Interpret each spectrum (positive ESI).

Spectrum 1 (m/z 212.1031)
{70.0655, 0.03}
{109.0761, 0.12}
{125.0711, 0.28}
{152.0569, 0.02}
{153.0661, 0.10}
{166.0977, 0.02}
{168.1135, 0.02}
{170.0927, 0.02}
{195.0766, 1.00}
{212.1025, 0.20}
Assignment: Likely formula C9H13N3O3 ([M+H]+, ion C9H14N3O3+). Likely class: Carboxylic acids and derivatives. Estimated probability 0.93. It comes off at 95 s.
Annotated peaks: 109.0761 C6H9N2+; 125.0711 C6H9N2O+ (loss of C3H5NO2); 153.0661 C7H9N2O2+ (loss of C2H5NO); 195.0766 C9H11N2O3+ (loss of NH3); 212.1025 C9H14N3O3+ (precursor)
Chance of each structure for C9H13N3O3 [M+H]+: NC(=O)CC1NC(=O)C2CCCN2C1=O (in silico) (21%); something else (79%)

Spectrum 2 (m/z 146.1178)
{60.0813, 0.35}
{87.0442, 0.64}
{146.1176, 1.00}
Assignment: Ion formula C7H16NO2+; adduct and structure open. Estimated probability 1.00. It comes off at 96 s.
Annotated peaks: 60.0813 C3H10N+ (loss of C4H6O2); 87.0442 C4H7O2+ (loss of C3H9N); 146.1176 C7H16NO2+ (precursor)

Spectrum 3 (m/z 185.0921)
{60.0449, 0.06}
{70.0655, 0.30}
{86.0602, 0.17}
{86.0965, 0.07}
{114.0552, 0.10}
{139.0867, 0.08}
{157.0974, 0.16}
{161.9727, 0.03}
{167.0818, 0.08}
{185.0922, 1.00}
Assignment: Ion formula C8H13N2O3+; adduct and structure open. Likely class: Carboxylic acids and derivatives. Estimated probability 1.00. It comes off at 98 s.
Annotated peaks: 60.0449 C2H6NO+; 70.0655 C4H8N+; 86.0602 C4H8NO+ (loss of C4H5NO2); 86.0965 C5H12N+ (loss of C3HNO3); 114.0552 C5H8NO2+ (loss of C3H5NO); 139.0867 C7H11N2O+ (loss of CH2O2); 157.0974 C7H13N2O2+ (loss of CO); 167.0818 C8H11N2O2+ (loss of H2O); 185.0922 C8H13N2O3+ (precursor)
Chance of each structure for C8H12N2O3 [M+H]+: S,R,R-cyclo(Ala, OHPro), CC1N=C(O)C2CC(O)CN2C1=O (23%); O=C1NC(CO)C(=O)N2CCCC12 (4%); something else (73%)

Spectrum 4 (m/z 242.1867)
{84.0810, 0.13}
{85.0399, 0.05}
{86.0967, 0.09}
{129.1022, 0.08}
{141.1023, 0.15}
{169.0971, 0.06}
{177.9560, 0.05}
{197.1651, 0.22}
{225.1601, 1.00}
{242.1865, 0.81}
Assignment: Likely formula C12H23N3O2 ([M+H]+, ion C12H24N3O2+). Estimated probability 0.74. It comes off at 98 s.
Annotated peaks: 84.0810 C5H10N+; 85.0399 C3H5N2O+; 86.0967 C5H12N+; 129.1022 C6H13N2O+; 141.1023 C7H13N2O+; 169.0971 C8H13N2O2+ (loss of C4H11N); 197.1651 C11H21N2O+ (loss of CH3NO); 225.1601 C12H21N2O2+ (loss of NH3); 242.1865 C12H24N3O2+ (precursor)
Chance of each structure for C12H23N3O2 [M+H]+: 3-(4-aminobutyl)-6-(2-methylpropyl)piperazine-2,5-dione, CC(C)CC1NC(=O)C(CCCCN)NC1=O (40%); 3-(4-aminobutyl)-6-[(2S)-butan-2-yl]piperazine-2,5-dione, CCC(C)C1NC(=O)C(CCCCN)NC1=O (in silico) (10%); something else (50%)

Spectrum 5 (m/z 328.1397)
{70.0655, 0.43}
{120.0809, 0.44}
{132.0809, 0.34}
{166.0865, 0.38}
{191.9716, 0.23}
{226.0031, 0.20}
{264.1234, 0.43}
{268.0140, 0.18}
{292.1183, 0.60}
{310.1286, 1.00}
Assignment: Likely formula C15H21NO7 ([M+H]+, ion C15H22NO7+). Estimated probability 0.79. It comes off at 98 s.
Annotated peaks: 70.0655 C4H8N+; 120.0809 C8H10N+; 132.0809 C9H10N+; 166.0865 C9H12NO2+; 264.1234 C14H18NO4+ (loss of CH2O2 + H2O); 292.1183 C15H18NO5+ (loss of 2 H2O); 310.1286 C15H20NO6+ (loss of H2O)

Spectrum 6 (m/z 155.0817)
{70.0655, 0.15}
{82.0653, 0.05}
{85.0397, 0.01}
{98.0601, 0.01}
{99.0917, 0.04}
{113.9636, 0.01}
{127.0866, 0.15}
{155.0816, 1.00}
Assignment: Ion formula C7H11N2O2+; adduct and structure open. Likely class: Carboxylic acids and derivatives. Possibly formed in the source. Estimated probability 1.00. It comes off at 100 s.
Annotated peaks: 70.0655 C4H8N+ (loss of C3H3NO2); 82.0653 C5H8N+ (loss of C2H3NO2); 98.0601 C5H8NO+ (loss of C2H3NO); 99.0917 C5H11N2+ (loss of C2O2); 127.0866 C6H11N2O+ (loss of CO); 155.0816 C7H11N2O2+ (precursor)

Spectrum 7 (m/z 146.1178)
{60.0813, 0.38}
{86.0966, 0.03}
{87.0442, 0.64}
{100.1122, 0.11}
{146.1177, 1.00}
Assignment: Ion formula C7H16NO2+; adduct and structure open. Estimated probability 1.00. It comes off at 103 s.
Annotated peaks: 60.0813 C3H10N+ (loss of C4H6O2); 87.0442 C4H7O2+ (loss of C3H9N); 100.1122 C6H14N+ (loss of CH2O2); 146.1177 C7H16NO2+ (precursor)

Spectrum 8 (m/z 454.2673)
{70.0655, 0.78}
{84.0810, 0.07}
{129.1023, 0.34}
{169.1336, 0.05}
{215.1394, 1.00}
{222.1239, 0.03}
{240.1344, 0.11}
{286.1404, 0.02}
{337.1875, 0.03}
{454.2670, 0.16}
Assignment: Ion formula C21H36N5O6+; adduct and structure open. Estimated probability 0.99. It comes off at 103 s.
Annotated peaks: 70.0655 C4H8N+; 84.0810 C5H10N+; 129.1023 C6H13N2O+; 169.1336 C9H17N2O+; 215.1394 C10H19N2O3+; 240.1344 C11H18N3O3+; 454.2670 C21H36N5O6+ (precursor)

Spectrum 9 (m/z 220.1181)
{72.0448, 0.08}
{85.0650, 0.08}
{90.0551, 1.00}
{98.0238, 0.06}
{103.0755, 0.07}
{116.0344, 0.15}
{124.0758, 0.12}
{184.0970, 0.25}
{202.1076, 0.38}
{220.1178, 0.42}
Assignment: [M+H]+, C9H17NO5, CC(C)(CO)C(O)C(=O)NCCC(=O)O, pantothenic acid [level 2] No standard was run, so an isomer is possible. Belongs to Organooxygen compounds. It comes off at 108 s.
Annotated peaks: 72.0448 C3H6NO+; 85.0650 C5H9O+; 90.0551 C3H8NO2+; 98.0238 C4H4NO2+; 103.0755 C5H11O2+ (*C(O)C(C)(C)CO); 116.0344 C4H6NO3+ (*C(=O)NCCC(=O)O); 124.0758 C7H10NO+ (loss of C2H8O4); 184.0970 C9H14NO3+ (loss of 2 H2O); 202.1076 C9H16NO4+ (loss of H2O); 220.1178 C9H18NO5+ (precursor)

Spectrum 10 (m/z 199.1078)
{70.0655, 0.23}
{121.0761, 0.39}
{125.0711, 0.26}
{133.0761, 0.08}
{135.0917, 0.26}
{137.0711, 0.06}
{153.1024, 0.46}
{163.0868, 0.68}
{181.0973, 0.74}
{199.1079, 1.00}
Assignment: Likely formula C9H14N2O3 ([M+H]+, ion C9H15N2O3+). Likely class: Diazines. Estimated probability 0.98. It comes off at 109 s.
Annotated peaks: 70.0655 C4H8N+; 121.0761 C7H9N2+ (loss of C2H6O3); 125.0711 C6H9N2O+ (loss of C3H6O2); 133.0761 C8H9N2+ (loss of CH6O3); 135.0917 C8H11N2+ (loss of CH2O2 + H2O); 137.0711 C7H9N2O+ (loss of C2H6O2); 153.1024 C8H13N2O+ (loss of CH2O2); 163.0868 C9H11N2O+ (loss of 2 H2O); 181.0973 C9H13N2O2+ (loss of H2O); 199.1079 C9H15N2O3+ (precursor)
Chance of each structure for C9H14N2O3 [M+H]+: 2-Methyl-3-(2',3',4'-trihydroxybutyl)pyrazine, Cc1nccnc1CC(O)C(O)CO (26%); 4-(6-methylpyrazin-2-yl)butane-1,2,3-triol, Cc1cncc(CC(O)C(O)CO)n1 (22%); something else (52%)

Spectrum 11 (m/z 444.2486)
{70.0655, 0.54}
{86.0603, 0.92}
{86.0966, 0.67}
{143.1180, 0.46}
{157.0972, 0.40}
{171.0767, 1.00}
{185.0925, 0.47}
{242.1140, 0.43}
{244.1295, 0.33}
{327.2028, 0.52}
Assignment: Likely formula C19H33N5O7 ([M+H]+, ion C19H34N5O7+). Estimated probability 0.92. It comes off at 109 s.
Annotated peaks: 70.0655 C4H8N+; 86.0603 C4H8NO+; 86.0966 C5H12N+; 143.1180 C7H15N2O+; 157.0972 C7H13N2O2+; 171.0767 C7H11N2O3+; 185.0925 C8H13N2O3+; 242.1140 C10H16N3O4+; 244.1295 C10H18N3O4+; 327.2028 C15H27N4O4+

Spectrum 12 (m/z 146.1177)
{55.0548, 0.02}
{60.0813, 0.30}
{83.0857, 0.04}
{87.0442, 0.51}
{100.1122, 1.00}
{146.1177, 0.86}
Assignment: Ion formula C7H16NO2+; adduct and structure open. Likely class: Carboxylic acids and derivatives. Estimated probability 1.00. It comes off at 110 s.
Annotated peaks: 60.0813 C3H10N+ (loss of C4H6O2); 87.0442 C4H7O2+ (loss of C3H9N); 100.1122 C6H14N+ (loss of CH2O2); 146.1177 C7H16NO2+ (precursor)

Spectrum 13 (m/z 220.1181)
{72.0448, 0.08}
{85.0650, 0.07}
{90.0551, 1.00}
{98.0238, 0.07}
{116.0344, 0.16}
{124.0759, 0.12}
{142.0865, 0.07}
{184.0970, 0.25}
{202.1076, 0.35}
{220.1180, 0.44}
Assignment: Putatively pantothenic acid (C9H17NO5, [M+H]+): OCC(C)(C)C(O)C(=O)NCCC(=O)O. It comes off at 113 s.
Annotated peaks: 72.0448 C3H6NO+; 85.0650 C5H9O+; 90.0551 C3H8NO2+; 98.0238 C4H4NO2+; 116.0344 C4H6NO3+ (*C(=O)NCCC(=O)O); 124.0759 C7H10NO+ (loss of C2H8O4); 142.0865 C7H12NO2+ (loss of C2H6O3); 184.0970 C9H14NO3+ (loss of 2 H2O); 202.1076 C9H16NO4+ (loss of H2O); 220.1180 C9H18NO5+ (precursor)

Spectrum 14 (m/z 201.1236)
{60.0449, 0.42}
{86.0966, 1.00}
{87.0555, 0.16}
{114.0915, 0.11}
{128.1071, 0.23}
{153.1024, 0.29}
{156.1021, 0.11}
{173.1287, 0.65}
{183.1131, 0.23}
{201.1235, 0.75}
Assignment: Ion formula C9H17N2O3+; adduct and structure open. Likely class: Carboxylic acids and derivatives. Estimated probability 1.00. It comes off at 114 s.
Annotated peaks: 60.0449 C2H6NO+; 86.0966 C5H12N+; 87.0555 C3H7N2O+; 114.0915 C6H12NO+ (loss of C3H5NO2); 128.1071 C7H14NO+ (loss of C2H3NO2); 153.1024 C8H13N2O+ (loss of CH4O2); 156.1021 C8H14NO2+ (loss of CH3NO); 173.1287 C8H17N2O2+ (loss of CO); 183.1131 C9H15N2O2+ (loss of H2O); 201.1235 C9H17N2O3+ (precursor)

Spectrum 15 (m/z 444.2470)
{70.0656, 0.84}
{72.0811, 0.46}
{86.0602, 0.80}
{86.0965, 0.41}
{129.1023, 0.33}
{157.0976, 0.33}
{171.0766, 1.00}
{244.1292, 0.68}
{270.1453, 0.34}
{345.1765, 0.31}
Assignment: Likely formula C19H33N5O7 ([M+H]+, ion C19H34N5O7+). Estimated probability 0.92. It comes off at 115 s.
Annotated peaks: 70.0656 C4H8N+; 72.0811 C4H10N+; 86.0602 C4H8NO+; 86.0965 C5H12N+; 129.1023 C6H13N2O+; 157.0976 C7H13N2O2+; 171.0766 C7H11N2O3+; 244.1292 C10H18N3O4+; 270.1453 C12H20N3O4+; 345.1765 C14H25N4O6+ (loss of C5H9NO)

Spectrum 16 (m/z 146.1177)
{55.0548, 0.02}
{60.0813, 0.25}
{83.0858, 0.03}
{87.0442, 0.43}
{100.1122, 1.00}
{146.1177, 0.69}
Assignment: Ion formula C7H16NO2+; adduct and structure open. Likely class: Carboxylic acids and derivatives. Estimated probability 1.00. It comes off at 115 s.
Annotated peaks: 60.0813 C3H10N+ (loss of C4H6O2); 87.0442 C4H7O2+ (loss of C3H9N); 100.1122 C6H14N+ (loss of CH2O2); 146.1177 C7H16NO2+ (precursor)

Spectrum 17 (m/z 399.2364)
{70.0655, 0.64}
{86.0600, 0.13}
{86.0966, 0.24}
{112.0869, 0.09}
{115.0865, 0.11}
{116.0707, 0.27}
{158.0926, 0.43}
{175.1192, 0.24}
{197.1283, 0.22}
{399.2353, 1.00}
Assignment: Formula C17H30N6O5, ion [M+H]+. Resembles Pyroglutamylisoleucylarginine (CCC(C)C(NC(=O)C1CCC(=O)N1)C(=O)NC(CCCN=C(N)N)C(=O)O) but not peak for peak; possibly an isomer. It comes off at 116 s.
Annotated peaks: 70.0655 C4H8N+; 86.0966 C5H12N+; 112.0869 C5H10N3+; 115.0865 C5H11N2O+; 116.0707 C5H10NO2+; 158.0926 C6H12N3O2+; 175.1192 C6H15N4O2+; 197.1283 C10H17N2O2+; 399.2353 C17H31N6O5+ (precursor)

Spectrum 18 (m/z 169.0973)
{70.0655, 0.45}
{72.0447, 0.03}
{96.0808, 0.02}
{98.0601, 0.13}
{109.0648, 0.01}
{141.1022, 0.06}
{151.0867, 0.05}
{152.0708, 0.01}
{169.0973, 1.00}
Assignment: Ion formula C8H13N2O2+; adduct and structure open. Likely class: Carboxylic acids and derivatives. Possibly formed in the source. Estimated probability 1.00. It comes off at 118 s.
Annotated peaks: 70.0655 C4H8N+ (loss of C4H5NO2); 72.0447 C3H6NO+ (loss of C5H7NO); 98.0601 C5H8NO+ (loss of C3H5NO); 141.1022 C7H13N2O+ (loss of CO); 151.0867 C8H11N2O+ (loss of H2O); 169.0973 C8H13N2O2+ (precursor)

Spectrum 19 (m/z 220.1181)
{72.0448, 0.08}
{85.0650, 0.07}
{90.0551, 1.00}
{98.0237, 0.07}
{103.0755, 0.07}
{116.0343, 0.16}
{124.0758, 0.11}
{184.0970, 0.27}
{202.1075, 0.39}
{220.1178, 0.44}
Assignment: pantothenic acid, C9H17NO5, [M+H]+, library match (level 2). SMILES CC(C)(CO)C(O)C(=O)NCCC(=O)O. Belongs to Organic oxygen compounds > Organooxygen compounds. It comes off at 118 s.
Annotated peaks: 72.0448 C3H6NO+; 85.0650 C5H9O+; 90.0551 C3H8NO2+; 98.0237 C4H4NO2+; 103.0755 C5H11O2+ (*C(O)C(C)(C)CO); 116.0343 C4H6NO3+ (*C(=O)NCCC(=O)O); 124.0758 C7H10NO+ (loss of C2H8O4); 184.0970 C9H14NO3+ (loss of 2 H2O); 202.1075 C9H16NO4+ (loss of H2O); 220.1178 C9H18NO5+ (precursor)

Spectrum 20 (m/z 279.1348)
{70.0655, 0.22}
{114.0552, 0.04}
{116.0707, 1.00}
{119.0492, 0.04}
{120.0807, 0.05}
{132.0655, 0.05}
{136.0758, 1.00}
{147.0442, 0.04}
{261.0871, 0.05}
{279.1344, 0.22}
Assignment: tyrosyl-proline, C14H18N2O4, [M+H]+, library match (level 2). SMILES NC(Cc1ccc(O)cc1)C(=O)N1CCCC1C(=O)O. It comes off at 118 s.
Annotated peaks: 70.0655 C4H8N+ pyrrolinium (proline/pyrrolidine immonium); 114.0552 C5H8NO2+ (*N1CCCC1C(=O)O); 116.0707 C5H10NO2+ (*N1CCCC1C(=O)O); 119.0492 C8H7O+; 136.0758 C8H10NO+ tyrosine immonium; 147.0442 C9H7O2+; 279.1344 C14H19N2O4+ (precursor)

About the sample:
Organism: Bacteroides thetaiotaomicron
Acquired on: Q Exactive
Preparation in this study: Anaerobic culture, C18 SPE extraction, methanol-water (1:1); reverse phase C18 LC-MS/MS on Q Exactive, positive electrospray ionization; amitriptyline internal standard.
Sample: extract: C18 SPE, methanol-water (1:1); time: 72 h; strain: VPI-5482; method: C18 reverse phase, positive mode, Q Exactive; treatment: Beef extract; medium: PSB
Dataset: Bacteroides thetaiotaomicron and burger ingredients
